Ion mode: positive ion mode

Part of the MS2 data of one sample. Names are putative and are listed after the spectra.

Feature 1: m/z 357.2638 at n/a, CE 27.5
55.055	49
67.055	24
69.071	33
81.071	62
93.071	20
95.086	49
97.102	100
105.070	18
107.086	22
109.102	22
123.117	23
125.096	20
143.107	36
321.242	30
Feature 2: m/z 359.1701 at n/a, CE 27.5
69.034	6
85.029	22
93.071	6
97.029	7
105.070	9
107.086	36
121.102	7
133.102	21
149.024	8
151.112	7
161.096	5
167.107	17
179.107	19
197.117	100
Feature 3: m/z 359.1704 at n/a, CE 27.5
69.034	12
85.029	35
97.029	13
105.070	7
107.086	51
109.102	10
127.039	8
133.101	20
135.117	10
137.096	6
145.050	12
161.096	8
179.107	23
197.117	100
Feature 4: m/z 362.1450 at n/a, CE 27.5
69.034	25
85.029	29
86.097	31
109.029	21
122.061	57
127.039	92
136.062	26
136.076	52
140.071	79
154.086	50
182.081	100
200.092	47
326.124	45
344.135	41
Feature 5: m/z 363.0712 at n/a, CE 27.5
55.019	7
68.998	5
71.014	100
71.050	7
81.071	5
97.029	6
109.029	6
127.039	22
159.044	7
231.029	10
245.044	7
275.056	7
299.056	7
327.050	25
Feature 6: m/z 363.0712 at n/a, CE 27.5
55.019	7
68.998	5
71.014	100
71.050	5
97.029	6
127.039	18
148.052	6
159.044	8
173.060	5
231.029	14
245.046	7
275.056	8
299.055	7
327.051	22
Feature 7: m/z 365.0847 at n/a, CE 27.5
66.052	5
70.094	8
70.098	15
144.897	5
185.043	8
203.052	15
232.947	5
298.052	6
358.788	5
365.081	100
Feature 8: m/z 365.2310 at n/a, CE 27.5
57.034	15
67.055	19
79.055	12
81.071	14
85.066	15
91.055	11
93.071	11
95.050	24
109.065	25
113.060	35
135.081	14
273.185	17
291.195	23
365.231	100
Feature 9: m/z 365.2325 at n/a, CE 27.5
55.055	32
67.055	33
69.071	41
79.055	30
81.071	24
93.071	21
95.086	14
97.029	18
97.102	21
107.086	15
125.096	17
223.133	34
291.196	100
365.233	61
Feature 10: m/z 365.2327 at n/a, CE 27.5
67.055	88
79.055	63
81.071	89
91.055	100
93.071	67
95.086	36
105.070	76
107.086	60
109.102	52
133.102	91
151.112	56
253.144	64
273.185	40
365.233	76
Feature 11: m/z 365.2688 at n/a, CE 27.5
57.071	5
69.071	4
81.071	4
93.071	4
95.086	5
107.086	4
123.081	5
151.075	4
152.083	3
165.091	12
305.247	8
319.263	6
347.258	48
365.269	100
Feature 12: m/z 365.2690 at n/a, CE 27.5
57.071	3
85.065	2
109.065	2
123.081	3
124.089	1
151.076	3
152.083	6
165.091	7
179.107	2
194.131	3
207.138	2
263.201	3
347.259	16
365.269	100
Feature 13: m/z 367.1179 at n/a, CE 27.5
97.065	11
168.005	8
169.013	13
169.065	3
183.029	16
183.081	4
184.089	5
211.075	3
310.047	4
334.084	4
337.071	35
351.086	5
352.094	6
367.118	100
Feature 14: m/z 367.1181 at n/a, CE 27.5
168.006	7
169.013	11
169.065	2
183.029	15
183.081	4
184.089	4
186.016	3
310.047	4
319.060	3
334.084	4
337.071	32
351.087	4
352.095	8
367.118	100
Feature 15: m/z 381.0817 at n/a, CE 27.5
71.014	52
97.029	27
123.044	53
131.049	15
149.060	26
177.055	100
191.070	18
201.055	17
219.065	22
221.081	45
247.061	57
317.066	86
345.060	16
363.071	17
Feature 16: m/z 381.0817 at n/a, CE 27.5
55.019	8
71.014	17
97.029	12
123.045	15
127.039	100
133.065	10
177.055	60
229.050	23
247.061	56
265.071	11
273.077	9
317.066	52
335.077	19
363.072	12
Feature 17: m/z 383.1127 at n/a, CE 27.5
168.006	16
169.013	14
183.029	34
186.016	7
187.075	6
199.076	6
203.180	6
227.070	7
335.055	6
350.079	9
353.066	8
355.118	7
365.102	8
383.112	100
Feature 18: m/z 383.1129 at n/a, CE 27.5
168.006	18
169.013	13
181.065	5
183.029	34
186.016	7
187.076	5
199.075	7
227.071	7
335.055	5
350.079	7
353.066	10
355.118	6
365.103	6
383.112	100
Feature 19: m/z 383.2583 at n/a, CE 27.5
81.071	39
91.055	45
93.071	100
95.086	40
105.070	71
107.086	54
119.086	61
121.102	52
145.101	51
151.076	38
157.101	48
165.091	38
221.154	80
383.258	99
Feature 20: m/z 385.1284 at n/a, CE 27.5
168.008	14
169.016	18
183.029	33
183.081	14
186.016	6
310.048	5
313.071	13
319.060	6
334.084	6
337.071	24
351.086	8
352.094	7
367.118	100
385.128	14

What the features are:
1 (357.2638): Composition C20H37O5+; not identified further.
Peak assignments: 55.055 = C4H7+; 67.055 = C5H7+; 69.071 = C5H9+; 81.071 = C6H9+; 93.071 = C7H9+; 95.086 = C7H11+; 97.102 = C7H13+; 105.070 = C8H9+; 107.086 = C8H11+; 109.102 = C8H13+; 123.117 = C9H15+; 125.096 = C8H13O+; 143.107 = C8H15O2+; 321.242 = C20H33O3+ loss of 2 H2O
2 (359.1701): Likely formula C17H26O8 ([M+H]+, ion C17H27O8+).
Peak assignments: 69.034 = C4H5O+; 85.029 = C4H5O2+; 93.071 = C7H9+; 97.029 = C5H5O2+; 105.070 = C8H9+; 107.086 = C8H11+; 121.102 = C9H13+; 133.102 = C10H13+; 149.024 = C8H5O3+; 151.112 = C10H15O+; 161.096 = C11H13O+; 167.107 = C10H15O2+; 179.107 = C11H15O2+; 197.117 = C11H17O3+
3 (359.1704): Likely formula C17H26O8 ([M+H]+, ion C17H27O8+).
Candidates for C17H26O8 [M+H]+, with the chance of each: CC1(C)CC(OC2OC(CO)C(O)C(O)C2O)CC2(C)OC(=O)C=C12: 0.38; other: 0.62
Peak assignments: 69.034 = C4H5O+; 85.029 = C4H5O2+; 97.029 = C5H5O2+; 105.070 = C8H9+; 107.086 = C8H11+; 109.102 = C8H13+; 127.039 = C6H7O3+; 133.101 = C10H13+; 135.117 = C10H15+; 137.096 = C9H13O+; 145.050 = C6H9O4+; 161.096 = C11H13O+; 179.107 = C11H15O2+; 197.117 = C11H17O3+
4 (362.1450): Composition C15H24NO9+; not identified further.
Peak assignments: 69.034 = C4H5O+; 85.029 = C4H5O2+; 86.097 = C5H12N+; 109.029 = C6H5O2+; 122.061 = C7H8NO+; 127.039 = C6H7O3+; 136.076 = C8H10NO+; 140.071 = C7H10NO2+; 154.086 = C8H12NO2+; 182.081 = C9H12NO3+; 200.092 = C9H14NO4+; 326.124 = C15H20NO7+ loss of 2 H2O; 344.135 = C15H22NO8+ loss of H2O
5 (363.0712): Likely formula C17H14O9 ([M+H]+, ion C17H15O9+).
Peak assignments: 55.019 = C3H3O+; 68.998 = C3HO2+; 71.014 = C3H3O2+; 71.050 = C4H7O+; 81.071 = C6H9+; 97.029 = C5H5O2+; 109.029 = C6H5O2+; 127.039 = C6H7O3+; 159.044 = C10H7O2+; 231.029 = C12H7O5+; 245.044 = C13H9O5+; 275.056 = C14H11O6+ loss of C3H4O3; 299.056 = C16H11O6+ loss of CH2O2 + H2O; 327.050 = C17H11O7+ loss of 2 H2O
6 (363.0712): Likely formula C17H14O9 ([M+H]+, ion C17H15O9+).
Peak assignments: 55.019 = C3H3O+; 68.998 = C3HO2+; 71.014 = C3H3O2+; 71.050 = C4H7O+; 97.029 = C5H5O2+; 127.039 = C6H7O3+; 159.044 = C10H7O2+; 173.060 = C11H9O2+; 231.029 = C12H7O5+; 245.046 = C13H9O5+; 275.056 = C14H11O6+ loss of C3H4O3; 299.055 = C16H11O6+ loss of CH2O2 + H2O; 327.051 = C17H11O7+ loss of 2 H2O
7 (365.0847): Not annotated.
8 (365.2310): No confident match or formula.
9 (365.2325): Composition C21H33O5+; not identified further.
Peak assignments: 55.055 = C4H7+; 67.055 = C5H7+; 69.071 = C5H9+; 79.055 = C6H7+; 81.071 = C6H9+; 93.071 = C7H9+; 95.086 = C7H11+; 97.029 = C5H5O2+; 97.102 = C7H13+; 107.086 = C8H11+; 125.096 = C8H13O+; 223.133 = C13H19O3+; 291.196 = C18H27O3+ loss of C3H6O2; 365.233 = C21H33O5+ precursor
10 (365.2327): Composition C21H33O5+; not identified further.
Peak assignments: 67.055 = C5H7+; 79.055 = C6H7+; 81.071 = C6H9+; 91.055 = C7H7+; 93.071 = C7H9+; 95.086 = C7H11+; 105.070 = C8H9+; 107.086 = C8H11+; 109.102 = C8H13+; 133.102 = C10H13+; 151.112 = C10H15O+; 253.144 = C14H21O4+; 273.185 = C18H25O2+ loss of C3H8O3; 365.233 = C21H33O5+ precursor
11 (365.2688): Composition C22H37O4+; not identified further.
Peak assignments: 57.071 = C4H9+; 69.071 = C5H9+; 81.071 = C6H9+; 93.071 = C7H9+; 95.086 = C7H11+; 107.086 = C8H11+; 123.081 = C8H11O+; 151.075 = C9H11O2+; 165.091 = C10H13O2+; 305.247 = C20H33O2+ loss of C2H4O2; 319.263 = C21H35O2+ loss of CH2O2; 347.258 = C22H35O3+ loss of H2O; 365.269 = C22H37O4+ precursor
12 (365.2690): Composition C22H37O4+; not identified further.
Peak assignments: 57.071 = C4H9+; 85.065 = C5H9O+; 109.065 = C7H9O+; 123.081 = C8H11O+; 151.076 = C9H11O2+; 152.083 = C9H12O2+•; 165.091 = C10H13O2+; 179.107 = C11H15O2+; 194.131 = C12H18O2+•; 207.138 = C13H19O2+; 263.201 = C17H27O2+; 347.259 = C22H35O3+ loss of H2O; 365.269 = C22H37O4+ precursor
13 (367.1179): Likely formula C21H18O6 ([M+H]+, ion C21H19O6+). Class: Isoflavonoids.
Peak assignments: 97.065 = C6H9O+; 168.005 = C7H4O5+•; 169.013 = C7H5O5+; 169.065 = C12H9O+; 183.029 = C8H7O5+; 183.081 = C13H11O+; 184.089 = C13H12O+•; 211.075 = C14H11O2+; 310.047 = C17H10O6+•; 334.084 = C20H14O5+•; 337.071 = C19H13O6+ loss of C2H6; 351.086 = C20H15O6+ loss of CH4; 352.094 = C20H16O6+•; 367.118 = C21H19O6+ precursor
14 (367.1181): Likely formula C21H18O6 ([M+H]+, ion C21H19O6+).
Peak assignments: 168.006 = C7H4O5+•; 169.013 = C7H5O5+; 169.065 = C12H9O+; 183.029 = C8H7O5+; 183.081 = C13H11O+; 184.089 = C13H12O+•; 310.047 = C17H10O6+•; 319.060 = C19H11O5+ loss of C2H8O; 334.084 = C20H14O5+•; 337.071 = C19H13O6+ loss of C2H6; 351.087 = C20H15O6+ loss of CH4; 352.095 = C20H16O6+•; 367.118 = C21H19O6+ precursor
15 (381.0817): Likely formula C17H16O10 ([M+H]+, ion C17H17O10+).
Peak assignments: 71.014 = C3H3O2+; 97.029 = C5H5O2+; 123.044 = C7H7O2+; 131.049 = C9H7O+; 149.060 = C9H9O2+; 177.055 = C10H9O3+; 191.070 = C11H11O3+; 201.055 = C12H9O3+; 219.065 = C12H11O4+; 221.081 = C12H13O4+; 247.061 = C13H11O5+; 317.066 = C16H13O7+ loss of CH2O2 + H2O; 345.060 = C17H13O8+ loss of 2 H2O; 363.071 = C17H15O9+ loss of H2O
16 (381.0817): Likely formula C17H16O10 ([M+H]+, ion C17H17O10+).
Peak assignments: 55.019 = C3H3O+; 71.014 = C3H3O2+; 97.029 = C5H5O2+; 123.045 = C7H7O2+; 127.039 = C6H7O3+; 133.065 = C9H9O+; 177.055 = C10H9O3+; 229.050 = C13H9O4+; 247.061 = C13H11O5+; 265.071 = C13H13O6+; 273.077 = C15H13O5+; 317.066 = C16H13O7+ loss of CH2O2 + H2O; 335.077 = C16H15O8+ loss of CH2O2; 363.072 = C17H15O9+ loss of H2O
17 (383.1127): Composition C21H19O7+; not identified further.
Peak assignments: 168.006 = C7H4O5+•; 169.013 = C7H5O5+; 183.029 = C8H7O5+; 186.016 = C7H6O6+•; 187.075 = C12H11O2+; 199.076 = C13H11O2+; 227.070 = C14H11O3+; 335.055 = C19H11O6+ loss of C2H8O; 350.079 = C20H14O6+•; 353.066 = C19H13O7+ loss of C2H6; 355.118 = C20H19O6+ loss of CO; 365.102 = C21H17O6+ loss of H2O; 383.112 = C21H19O7+ precursor
18 (383.1129): Composition C21H19O7+; not identified further.
Peak assignments: 168.006 = C7H4O5+•; 169.013 = C7H5O5+; 181.065 = C13H9O+; 183.029 = C8H7O5+; 186.016 = C7H6O6+•; 187.076 = C12H11O2+; 199.075 = C13H11O2+; 227.071 = C14H11O3+; 335.055 = C19H11O6+ loss of C2H8O; 350.079 = C20H14O6+•; 353.066 = C19H13O7+ loss of C2H6; 355.118 = C20H19O6+ loss of CO; 365.103 = C21H17O6+ loss of H2O; 383.112 = C21H19O7+ precursor
19 (383.2583): Likely formula C25H34O3 ([M+H]+, ion C25H35O3+). Class: Prenol lipids.
Candidates for C25H34O3 [M+H]+, with the chance of each: 5,6-epoxy-3-hydroxy-5,6-dihydro-12'-apo-beta-caroten-12'-al, CC(C=O)=CC=CC=C(C)C=CC=C(C)C=CC12OC1(C)CC(O)CC2(C)C: 0.25; CC(C=O)=CC=CC=C(C)C=CC=C(C)C=C=C1C(C)(C)CC(O)CC1(C)O: 0.04; CC(C=CC=C(C)C=CC1=C(C)C(=O)C(O)CC1(C)C)=CC=CC=C(C)CO (in silico): 0.03; other: 0.68
Peak assignments: 81.071 = C6H9+; 91.055 = C7H7+; 93.071 = C7H9+; 95.086 = C7H11+; 105.070 = C8H9+; 107.086 = C8H11+; 119.086 = C9H11+; 121.102 = C9H13+; 145.101 = C11H13+; 151.076 = C9H11O2+; 157.101 = C12H13+; 165.091 = C10H13O2+; 221.154 = C14H21O2+; 383.258 = C25H35O3+ precursor
20 (385.1284): Likely formula C21H20O7 ([M+H]+, ion C21H21O7+).
Peak assignments: 183.029 = C8H7O5+; 183.081 = C13H11O+; 313.071 = C17H13O6+ loss of C4H8O; 319.060 = C19H11O5+ loss of C2H10O2; 337.071 = C19H13O6+ loss of C2H8O; 351.086 = C20H15O6+ loss of CH6O; 367.118 = C21H19O6+ loss of H2O; 385.128 = C21H21O7+ precursor
